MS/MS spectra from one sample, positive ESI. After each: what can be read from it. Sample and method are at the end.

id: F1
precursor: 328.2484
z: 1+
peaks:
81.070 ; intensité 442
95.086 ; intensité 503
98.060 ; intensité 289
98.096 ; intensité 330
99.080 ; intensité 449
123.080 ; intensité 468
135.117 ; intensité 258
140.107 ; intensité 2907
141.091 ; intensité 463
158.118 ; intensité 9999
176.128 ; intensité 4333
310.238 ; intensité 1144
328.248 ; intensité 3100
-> C18H33NO4, [M+H]+, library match (level 2). SMILES CC(C)CC1NC(=O)CCCCCCCC(C)OC(=O)CC1O. Retention time: 8.8 min.
Peak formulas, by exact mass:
  123.080: C8H11O+
  135.117: C10H15+
  140.107: C8H14NO+
  158.118: C8H16NO2+
  176.128: C8H18NO3+
  310.238: C18H32NO3+
  328.248: precursor

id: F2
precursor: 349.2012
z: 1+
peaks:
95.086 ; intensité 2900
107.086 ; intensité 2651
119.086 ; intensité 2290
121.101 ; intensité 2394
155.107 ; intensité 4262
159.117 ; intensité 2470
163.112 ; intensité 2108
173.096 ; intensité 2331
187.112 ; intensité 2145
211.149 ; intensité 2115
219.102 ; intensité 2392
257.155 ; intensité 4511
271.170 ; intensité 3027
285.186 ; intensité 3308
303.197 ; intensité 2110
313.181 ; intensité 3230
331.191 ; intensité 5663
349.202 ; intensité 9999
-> Ion C20H29O5+, likely [M+H]+ of C20H28O5; structure open. Confidence 0.85. Retention time: 8.7 min.
Peak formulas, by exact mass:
  95.086: C7H11+
  107.086: C8H11+
  119.086: C9H11+
  121.101: C9H13+
  155.107: C9H15O2+
  159.117: C12H15+
  163.112: C11H15O+
  173.096: C12H13O+
  187.112: C13H15O+
  211.149: C16H19+
  219.102: C13H15O3+
  257.155: C17H21O2+
  271.170: C18H23O2+
  285.186: C19H25O2+
  313.181: C20H25O3+
  331.191: C20H27O4+
  349.202: precursor

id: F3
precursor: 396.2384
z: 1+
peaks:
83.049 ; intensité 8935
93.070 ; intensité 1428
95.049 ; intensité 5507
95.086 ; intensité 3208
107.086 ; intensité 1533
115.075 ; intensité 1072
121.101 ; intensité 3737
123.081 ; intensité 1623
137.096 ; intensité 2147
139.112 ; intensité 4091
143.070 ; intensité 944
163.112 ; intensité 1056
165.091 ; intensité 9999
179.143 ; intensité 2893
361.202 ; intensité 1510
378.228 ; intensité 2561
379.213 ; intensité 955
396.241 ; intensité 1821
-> Ion formula C21H34NO6+; adduct and structure open. Confidence 1.00. Retention time: 8.6 min.
Peak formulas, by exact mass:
  83.049: C5H7O+
  93.070: C7H9+
  95.049: C6H7O+
  95.086: C7H11+
  107.086: C8H11+
  115.075: C6H11O2+
  121.101: C9H13+
  123.081: C8H11O+
  137.096: C9H13O+
  139.112: C9H15O+
  143.070: C7H11O3+
  163.112: C11H15O+
  165.091: C10H13O2+
  179.143: C12H19O+
  361.202: C21H29O5+
  378.228: C21H32NO5+
  379.213: C21H31O6+
  396.241: precursor

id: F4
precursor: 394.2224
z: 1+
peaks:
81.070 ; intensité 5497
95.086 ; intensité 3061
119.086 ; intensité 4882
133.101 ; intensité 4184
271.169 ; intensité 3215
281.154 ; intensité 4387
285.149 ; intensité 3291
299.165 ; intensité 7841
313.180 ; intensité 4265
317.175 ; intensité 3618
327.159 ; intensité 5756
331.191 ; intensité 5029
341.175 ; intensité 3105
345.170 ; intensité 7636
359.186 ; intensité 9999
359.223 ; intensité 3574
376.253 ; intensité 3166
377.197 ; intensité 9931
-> Ion formula C21H32NO6+; adduct and structure open. Confidence 1.00. Retention time: 8.9 min.
Peak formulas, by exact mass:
  81.070: C6H9+
  95.086: C7H11+
  119.086: C9H11+
  133.101: C10H13+
  271.169: C18H23O2+
  281.154: C19H21O2+
  285.149: C18H21O3+
  299.165: C19H23O3+
  313.180: C20H25O3+
  317.175: C19H25O4+
  327.159: C20H23O4+
  331.191: C20H27O4+
  341.175: C21H25O4+
  345.170: C20H25O5+
  359.186: C21H27O5+
  377.197: C21H29O6+

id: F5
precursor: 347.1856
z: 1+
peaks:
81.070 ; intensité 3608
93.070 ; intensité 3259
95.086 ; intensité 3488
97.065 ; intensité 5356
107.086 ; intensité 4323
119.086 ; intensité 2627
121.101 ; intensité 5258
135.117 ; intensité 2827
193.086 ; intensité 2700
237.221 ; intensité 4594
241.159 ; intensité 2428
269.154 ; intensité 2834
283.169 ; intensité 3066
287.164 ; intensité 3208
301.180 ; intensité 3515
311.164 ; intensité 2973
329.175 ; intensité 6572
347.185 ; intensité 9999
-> Ion formula C20H27O5+; adduct and structure open. Confidence 1.00. Retention time: 8.6 min.
Peak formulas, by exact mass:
  81.070: C6H9+
  93.070: C7H9+
  95.086: C7H11+
  97.065: C6H9O+
  107.086: C8H11+
  119.086: C9H11+
  121.101: C9H13+
  135.117: C10H15+
  193.086: C11H13O3+
  241.159: C17H21O+
  269.154: C18H21O2+
  283.169: C19H23O2+
  287.164: C18H23O3+
  301.180: C19H25O3+
  311.164: C20H23O3+
  329.175: C20H25O4+
  347.185: precursor

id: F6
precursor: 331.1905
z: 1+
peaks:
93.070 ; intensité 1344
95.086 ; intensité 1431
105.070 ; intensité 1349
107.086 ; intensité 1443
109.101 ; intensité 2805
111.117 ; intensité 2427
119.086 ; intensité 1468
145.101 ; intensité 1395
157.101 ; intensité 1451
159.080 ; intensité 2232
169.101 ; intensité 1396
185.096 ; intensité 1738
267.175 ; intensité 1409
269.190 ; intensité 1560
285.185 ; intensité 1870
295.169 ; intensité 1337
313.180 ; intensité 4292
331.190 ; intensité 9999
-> Ion formula C20H27O4+; adduct and structure open. Confidence 1.00. Retention time: 8.8 min.
Peak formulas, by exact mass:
  93.070: C7H9+
  95.086: C7H11+
  105.070: C8H9+
  107.086: C8H11+
  109.101: C8H13+
  111.117: C8H15+
  119.086: C9H11+
  145.101: C11H13+
  157.101: C12H13+
  159.080: C11H11O+
  169.101: C13H13+
  185.096: C13H13O+
  267.175: C19H23O+
  269.190: C19H25O+
  285.185: C19H25O2+
  295.169: C20H23O2+
  313.180: C20H25O3+
  331.190: precursor

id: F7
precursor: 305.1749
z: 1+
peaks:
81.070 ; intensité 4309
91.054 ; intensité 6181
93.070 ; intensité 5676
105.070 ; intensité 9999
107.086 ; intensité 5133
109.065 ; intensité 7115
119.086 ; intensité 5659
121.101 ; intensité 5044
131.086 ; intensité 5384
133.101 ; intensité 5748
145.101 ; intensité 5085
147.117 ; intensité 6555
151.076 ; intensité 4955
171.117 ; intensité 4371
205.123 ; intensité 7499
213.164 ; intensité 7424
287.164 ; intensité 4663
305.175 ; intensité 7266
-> Ion formula C18H25O4+; adduct and structure open. Confidence 1.00. Retention time: 9.1 min.
Peak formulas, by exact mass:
  81.070: C6H9+
  91.054: C7H7+
  93.070: C7H9+
  105.070: C8H9+
  107.086: C8H11+
  109.065: C7H9O+
  119.086: C9H11+
  121.101: C9H13+
  131.086: C10H11+
  133.101: C10H13+
  145.101: C11H13+
  147.117: C11H15+
  151.076: C9H11O2+
  171.117: C13H15+
  205.123: C13H17O2+
  213.164: C16H21+
  287.164: C18H23O3+
  305.175: precursor

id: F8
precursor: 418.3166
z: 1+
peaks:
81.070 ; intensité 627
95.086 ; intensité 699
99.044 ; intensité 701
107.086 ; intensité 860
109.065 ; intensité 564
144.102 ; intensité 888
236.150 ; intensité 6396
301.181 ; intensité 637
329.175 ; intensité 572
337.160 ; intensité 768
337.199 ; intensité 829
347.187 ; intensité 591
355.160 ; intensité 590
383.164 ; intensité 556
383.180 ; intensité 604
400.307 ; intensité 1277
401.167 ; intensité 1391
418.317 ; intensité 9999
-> [M+H]+ of LDGTS 12:0, C22H43NO6 (rule-based lipid annotation). Retention time: 8.9 min.
Peak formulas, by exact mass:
  81.070: C6H9+
  95.086: C7H11+
  99.044: C5H7O2+
  107.086: C8H11+
  109.065: C7H9O+
  144.102: C7H14NO2+
  236.150: C10H22NO5+
  418.317: precursor

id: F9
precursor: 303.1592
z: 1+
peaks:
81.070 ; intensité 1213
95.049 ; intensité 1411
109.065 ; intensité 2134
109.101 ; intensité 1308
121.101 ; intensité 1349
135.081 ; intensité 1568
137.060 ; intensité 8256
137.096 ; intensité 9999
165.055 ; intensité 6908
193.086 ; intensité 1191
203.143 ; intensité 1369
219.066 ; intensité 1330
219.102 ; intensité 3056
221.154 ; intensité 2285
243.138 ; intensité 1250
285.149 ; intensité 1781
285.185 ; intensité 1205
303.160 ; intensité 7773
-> Ion formula C18H23O4+; adduct and structure open. Confidence 1.00. Retention time: 9.1 min.
Peak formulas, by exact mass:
  81.070: C6H9+
  95.049: C6H7O+
  109.065: C7H9O+
  109.101: C8H13+
  121.101: C9H13+
  135.081: C9H11O+
  137.060: C8H9O2+
  137.096: C9H13O+
  165.055: C9H9O3+
  193.086: C11H13O3+
  203.143: C14H19O+
  219.102: C13H15O3+
  221.154: C14H21O2+
  243.138: C16H19O2+
  285.149: C18H21O3+
  303.160: precursor

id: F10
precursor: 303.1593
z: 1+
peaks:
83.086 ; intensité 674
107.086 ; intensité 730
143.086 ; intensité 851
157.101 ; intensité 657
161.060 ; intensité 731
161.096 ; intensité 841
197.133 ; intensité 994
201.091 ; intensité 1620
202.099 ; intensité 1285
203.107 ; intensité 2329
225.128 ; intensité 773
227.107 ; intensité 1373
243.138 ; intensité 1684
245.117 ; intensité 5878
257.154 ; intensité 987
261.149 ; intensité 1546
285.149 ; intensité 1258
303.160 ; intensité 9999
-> Ion formula C18H23O4+; adduct and structure open. Confidence 1.00. Retention time: 8.7 min.
Peak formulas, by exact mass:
  83.086: C6H11+
  107.086: C8H11+
  143.086: C11H11+
  157.101: C12H13+
  161.060: C10H9O2+
  161.096: C11H13O+
  197.133: C15H17+
  201.091: C13H13O2+
  202.099: C13H14O2+•
  203.107: C13H15O2+
  225.128: C16H17O+
  227.107: C15H15O2+
  243.138: C16H19O2+
  245.117: C15H17O3+
  257.154: C17H21O2+
  261.149: C16H21O3+
  285.149: C18H21O3+
  303.160: precursor

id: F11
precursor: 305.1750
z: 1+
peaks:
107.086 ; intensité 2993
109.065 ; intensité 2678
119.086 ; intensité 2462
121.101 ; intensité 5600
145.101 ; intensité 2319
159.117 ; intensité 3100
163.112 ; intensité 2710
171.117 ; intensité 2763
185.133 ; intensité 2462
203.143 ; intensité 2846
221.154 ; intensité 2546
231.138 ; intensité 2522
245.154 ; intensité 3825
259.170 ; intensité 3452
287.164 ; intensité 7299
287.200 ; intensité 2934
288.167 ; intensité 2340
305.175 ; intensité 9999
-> Ion formula C18H25O4+; adduct and structure open. Confidence 1.00. Retention time: 9.0 min.
Peak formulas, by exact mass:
  107.086: C8H11+
  109.065: C7H9O+
  119.086: C9H11+
  121.101: C9H13+
  145.101: C11H13+
  159.117: C12H15+
  163.112: C11H15O+
  171.117: C13H15+
  185.133: C14H17+
  203.143: C14H19O+
  221.154: C14H21O2+
  231.138: C15H19O2+
  245.154: C16H21O2+
  259.170: C17H23O2+
  287.164: C18H23O3+
  305.175: precursor

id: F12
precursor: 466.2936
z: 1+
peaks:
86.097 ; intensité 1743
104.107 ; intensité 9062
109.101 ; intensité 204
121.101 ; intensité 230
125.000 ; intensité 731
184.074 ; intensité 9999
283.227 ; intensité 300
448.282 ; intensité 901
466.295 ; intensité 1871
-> [M+H]+ of LPC 14:1, C22H44NO7P (rule-based lipid annotation). Retention time: 9.0 min.
Peak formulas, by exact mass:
  86.097: C5H12N+
  104.107: C5H14NO+
  125.000: C2H6O4P+
  184.074: C5H15NO4P+
  448.282: C22H43NO6P+
  466.295: precursor

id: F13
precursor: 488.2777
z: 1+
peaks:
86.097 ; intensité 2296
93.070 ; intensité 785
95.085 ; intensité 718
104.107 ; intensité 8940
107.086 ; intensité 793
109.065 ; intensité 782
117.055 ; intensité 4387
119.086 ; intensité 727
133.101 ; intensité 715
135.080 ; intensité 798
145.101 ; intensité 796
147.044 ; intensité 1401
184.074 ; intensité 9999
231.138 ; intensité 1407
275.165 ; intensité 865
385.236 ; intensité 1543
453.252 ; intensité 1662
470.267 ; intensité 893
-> Lipid: LPC 16:4 (C24H42NO7P, [M+H]+). Retention time: 8.6 min.
Peak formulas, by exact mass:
  86.097: C5H12N+
  93.070: C7H9+
  95.085: C7H11+
  104.107: C5H14NO+
  107.086: C8H11+
  109.065: C7H9O+
  117.055: C5H9O3+
  119.086: C9H11+
  133.101: C10H13+
  135.080: C9H11O+
  145.101: C11H13+
  147.044: C9H7O2+
  184.074: C5H15NO4P+
  231.138: C15H19O2+
  275.165: C17H23O3+
  385.236: C17H38O7P+
  470.267: C24H41NO6P+

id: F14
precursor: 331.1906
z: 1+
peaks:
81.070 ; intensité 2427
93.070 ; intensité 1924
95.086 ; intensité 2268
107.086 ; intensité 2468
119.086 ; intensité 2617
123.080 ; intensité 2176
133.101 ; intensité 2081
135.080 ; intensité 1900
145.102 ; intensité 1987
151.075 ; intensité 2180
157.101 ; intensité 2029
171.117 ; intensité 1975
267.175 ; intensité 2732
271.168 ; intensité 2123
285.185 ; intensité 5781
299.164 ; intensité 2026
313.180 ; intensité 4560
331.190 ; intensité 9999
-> Ion formula C20H27O4+; adduct and structure open. Confidence 1.00. Retention time: 9.0 min.
Peak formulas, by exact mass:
  81.070: C6H9+
  93.070: C7H9+
  95.086: C7H11+
  107.086: C8H11+
  119.086: C9H11+
  123.080: C8H11O+
  133.101: C10H13+
  135.080: C9H11O+
  145.102: C11H13+
  151.075: C9H11O2+
  157.101: C12H13+
  171.117: C13H15+
  267.175: C19H23O+
  285.185: C19H25O2+
  299.164: C19H23O3+
  313.180: C20H25O3+
  331.190: precursor

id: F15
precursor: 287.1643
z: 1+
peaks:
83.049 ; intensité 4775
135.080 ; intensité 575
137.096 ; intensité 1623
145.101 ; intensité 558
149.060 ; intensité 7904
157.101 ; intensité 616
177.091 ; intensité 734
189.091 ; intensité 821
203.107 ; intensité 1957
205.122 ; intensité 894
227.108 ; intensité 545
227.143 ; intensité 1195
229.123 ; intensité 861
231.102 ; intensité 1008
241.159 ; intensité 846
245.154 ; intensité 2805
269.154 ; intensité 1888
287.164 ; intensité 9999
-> Ion formula C18H23O3+; adduct and structure open. Confidence 1.00. Retention time: 9.1 min.
Peak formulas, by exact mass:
  83.049: C5H7O+
  135.080: C9H11O+
  137.096: C9H13O+
  145.101: C11H13+
  149.060: C9H9O2+
  157.101: C12H13+
  177.091: C11H13O2+
  189.091: C12H13O2+
  203.107: C13H15O2+
  205.122: C13H17O2+
  227.143: C16H19O+
  229.123: C15H17O2+
  231.102: C14H15O3+
  241.159: C17H21O+
  245.154: C16H21O2+
  269.154: C18H21O2+
  287.164: precursor

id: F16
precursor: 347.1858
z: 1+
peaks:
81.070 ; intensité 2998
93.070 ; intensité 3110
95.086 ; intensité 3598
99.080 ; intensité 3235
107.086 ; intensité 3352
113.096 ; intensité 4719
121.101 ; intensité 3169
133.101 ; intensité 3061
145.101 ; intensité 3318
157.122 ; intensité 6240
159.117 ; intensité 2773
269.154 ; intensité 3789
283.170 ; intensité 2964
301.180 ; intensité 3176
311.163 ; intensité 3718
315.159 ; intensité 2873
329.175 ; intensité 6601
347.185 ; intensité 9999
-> Ion formula C20H27O5+; adduct and structure open. Confidence 0.99. Retention time: 8.9 min.
Peak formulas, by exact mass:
  81.070: C6H9+
  93.070: C7H9+
  95.086: C7H11+
  99.080: C6H11O+
  107.086: C8H11+
  113.096: C7H13O+
  121.101: C9H13+
  133.101: C10H13+
  145.101: C11H13+
  157.122: C9H17O2+
  159.117: C12H15+
  269.154: C18H21O2+
  283.170: C19H23O2+
  301.180: C19H25O3+
  311.163: C20H23O3+
  315.159: C19H23O4+
  329.175: C20H25O4+
  347.185: precursor

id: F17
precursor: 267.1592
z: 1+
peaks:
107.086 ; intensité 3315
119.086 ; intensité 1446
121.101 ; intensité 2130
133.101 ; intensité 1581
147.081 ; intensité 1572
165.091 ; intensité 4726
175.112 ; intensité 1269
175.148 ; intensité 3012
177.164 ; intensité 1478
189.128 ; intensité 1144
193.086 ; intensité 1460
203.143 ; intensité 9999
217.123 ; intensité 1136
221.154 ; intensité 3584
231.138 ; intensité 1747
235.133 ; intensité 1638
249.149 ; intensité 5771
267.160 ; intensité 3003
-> Ion formula C15H23O4+; adduct and structure open. Likely class: Prenol lipids. Confidence 1.00. Retention time: 8.9 min.
Peak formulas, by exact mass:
  107.086: C8H11+
  119.086: C9H11+
  121.101: C9H13+
  133.101: C10H13+
  147.081: C10H11O+
  165.091: C10H13O2+
  175.112: C12H15O+
  175.148: C13H19+
  177.164: C13H21+
  189.128: C13H17O+
  193.086: C11H13O3+
  203.143: C14H19O+
  217.123: C14H17O2+
  221.154: C14H21O2+
  231.138: C15H19O2+
  235.133: C14H19O3+
  249.149: C15H21O3+
  267.160: precursor

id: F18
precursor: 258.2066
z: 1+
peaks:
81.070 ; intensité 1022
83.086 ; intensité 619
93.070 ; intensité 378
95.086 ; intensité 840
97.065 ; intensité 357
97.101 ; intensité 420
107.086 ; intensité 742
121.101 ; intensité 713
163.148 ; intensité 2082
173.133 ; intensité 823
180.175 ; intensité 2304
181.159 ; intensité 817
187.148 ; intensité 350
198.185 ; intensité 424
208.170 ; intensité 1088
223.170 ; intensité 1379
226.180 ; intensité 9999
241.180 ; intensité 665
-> Ion formula C14H28NO3+; adduct and structure open. Confidence 1.00. Retention time: 9.0 min.
Peak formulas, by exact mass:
  81.070: C6H9+
  83.086: C6H11+
  95.086: C7H11+
  97.101: C7H13+
  107.086: C8H11+
  121.101: C9H13+
  163.148: C12H19+
  173.133: C13H17+
  180.175: C12H22N+
  181.159: C12H21O+
  198.185: C12H24NO+
  208.170: C13H22NO+
  223.170: C14H23O2+
  226.180: C13H24NO2+
  241.180: C14H25O3+

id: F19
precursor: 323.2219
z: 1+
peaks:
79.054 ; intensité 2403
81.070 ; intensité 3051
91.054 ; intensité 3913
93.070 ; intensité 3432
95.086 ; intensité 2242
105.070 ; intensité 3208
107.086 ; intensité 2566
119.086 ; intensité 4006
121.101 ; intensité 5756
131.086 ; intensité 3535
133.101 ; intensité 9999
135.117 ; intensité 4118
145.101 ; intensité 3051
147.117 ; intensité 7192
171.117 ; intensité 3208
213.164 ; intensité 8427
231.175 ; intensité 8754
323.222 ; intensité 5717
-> Ion formula C19H31O4+; adduct and structure open. Confidence 1.00. Retention time: 9.0 min.
Peak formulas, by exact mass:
  79.054: C6H7+
  81.070: C6H9+
  91.054: C7H7+
  93.070: C7H9+
  95.086: C7H11+
  105.070: C8H9+
  107.086: C8H11+
  119.086: C9H11+
  121.101: C9H13+
  131.086: C10H11+
  133.101: C10H13+
  135.117: C10H15+
  145.101: C11H13+
  147.117: C11H15+
  171.117: C13H15+
  213.164: C16H21+
  231.175: C16H23O+
  323.222: precursor

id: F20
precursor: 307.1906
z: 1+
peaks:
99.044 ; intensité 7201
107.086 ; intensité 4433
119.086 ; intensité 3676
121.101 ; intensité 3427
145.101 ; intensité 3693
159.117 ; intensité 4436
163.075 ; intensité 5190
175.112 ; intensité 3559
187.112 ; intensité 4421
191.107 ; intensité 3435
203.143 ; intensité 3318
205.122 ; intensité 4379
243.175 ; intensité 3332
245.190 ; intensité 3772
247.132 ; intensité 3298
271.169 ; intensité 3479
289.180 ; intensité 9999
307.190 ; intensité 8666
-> Ion formula C18H27O4+; adduct and structure open. Confidence 1.00. Retention time: 8.7 min.
Peak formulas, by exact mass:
  99.044: C5H7O2+
  107.086: C8H11+
  119.086: C9H11+
  121.101: C9H13+
  145.101: C11H13+
  159.117: C12H15+
  163.075: C10H11O2+
  175.112: C12H15O+
  187.112: C13H15O+
  191.107: C12H15O2+
  203.143: C14H19O+
  205.122: C13H17O2+
  243.175: C17H23O+
  245.190: C17H25O+
  247.132: C15H19O3+
  271.169: C18H23O2+
  289.180: C18H25O3+
  307.190: precursor

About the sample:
Source given for the study: Ocean Environmental Samples
Instrument: Q Exactive
Sample: method: Q Exactive
Title: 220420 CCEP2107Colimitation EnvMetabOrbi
